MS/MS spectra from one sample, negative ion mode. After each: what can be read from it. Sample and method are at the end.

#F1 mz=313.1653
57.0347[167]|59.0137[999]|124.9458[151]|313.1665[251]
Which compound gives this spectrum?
Composition C16H25O6-; not identified further. Eluted at 383 s. Collision energy 30.
Peak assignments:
- 57.0347 C3H5O-
- 59.0137 C2H3O2-
- 313.1665 precursor

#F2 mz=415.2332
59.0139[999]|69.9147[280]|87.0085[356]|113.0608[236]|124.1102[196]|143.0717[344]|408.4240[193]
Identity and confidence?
Composition C21H35O8-; not identified further. Eluted at 383 s. Collision energy 30.
Peak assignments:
- 59.0139 C2H3O2-
- 87.0085 C3H3O3-
- 113.0608 C6H9O2-
- 143.0717 C7H11O3-

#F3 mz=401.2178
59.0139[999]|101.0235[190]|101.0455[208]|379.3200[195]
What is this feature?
Composition C20H33O8-; not identified further. Eluted at 384 s. Collision energy 30.
Peak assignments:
- 59.0139 C2H3O2-
- 101.0235 C4H5O3-

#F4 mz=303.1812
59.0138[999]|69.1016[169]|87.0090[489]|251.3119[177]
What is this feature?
Composition C15H27O6-; not identified further. Eluted at 384 s. Collision energy 30.
Peak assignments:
- 59.0138 C2H3O2-
- 87.0090 C3H3O3-

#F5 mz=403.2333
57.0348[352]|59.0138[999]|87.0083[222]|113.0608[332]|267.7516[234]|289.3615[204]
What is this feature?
Composition C20H35O8-; not identified further. Eluted at 384 s. Collision energy 30.
Peak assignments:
- 57.0348 C3H5O-
- 59.0138 C2H3O2-
- 87.0083 C3H3O3-
- 113.0608 C6H9O2-

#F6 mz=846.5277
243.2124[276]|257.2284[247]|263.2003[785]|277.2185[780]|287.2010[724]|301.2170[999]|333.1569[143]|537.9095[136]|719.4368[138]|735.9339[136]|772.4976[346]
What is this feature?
Composition C47H77NO10P-; not identified further. Eluted at 385 s. Collision energy 30.
Peak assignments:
- 243.2124 C18H27-
- 257.2284 C19H29-
- 287.2010 C19H27O2-
- 301.2170 C20H29O2-

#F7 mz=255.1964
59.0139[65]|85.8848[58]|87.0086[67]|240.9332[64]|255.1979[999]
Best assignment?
Composition C15H27O3-; not identified further. Eluted at 385 s. Collision energy 30.
Ranked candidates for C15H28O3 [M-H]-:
- CC1CCC(CCCC(C)(O)CC(=O)O)C1(C)C, p=0.26
- none of these, p=0.74
Peak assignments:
- 59.0139 C2H3O2- (loss of C13H24O)
- 87.0086 C3H3O3- (loss of C12H24)
- 255.1979 precursor

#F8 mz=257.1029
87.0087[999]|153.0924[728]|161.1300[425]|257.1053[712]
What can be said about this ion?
Composition C12H17O6-; not identified further. Eluted at 385 s. Collision energy 30.
Peak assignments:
- 87.0087 C3H3O3- (loss of C9H14O3)
- 153.0924 C9H13O2- (loss of C3H4O4)
- 257.1053 precursor

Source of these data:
Instrument: Thermo Orbitrap ID-X Tribrid
Study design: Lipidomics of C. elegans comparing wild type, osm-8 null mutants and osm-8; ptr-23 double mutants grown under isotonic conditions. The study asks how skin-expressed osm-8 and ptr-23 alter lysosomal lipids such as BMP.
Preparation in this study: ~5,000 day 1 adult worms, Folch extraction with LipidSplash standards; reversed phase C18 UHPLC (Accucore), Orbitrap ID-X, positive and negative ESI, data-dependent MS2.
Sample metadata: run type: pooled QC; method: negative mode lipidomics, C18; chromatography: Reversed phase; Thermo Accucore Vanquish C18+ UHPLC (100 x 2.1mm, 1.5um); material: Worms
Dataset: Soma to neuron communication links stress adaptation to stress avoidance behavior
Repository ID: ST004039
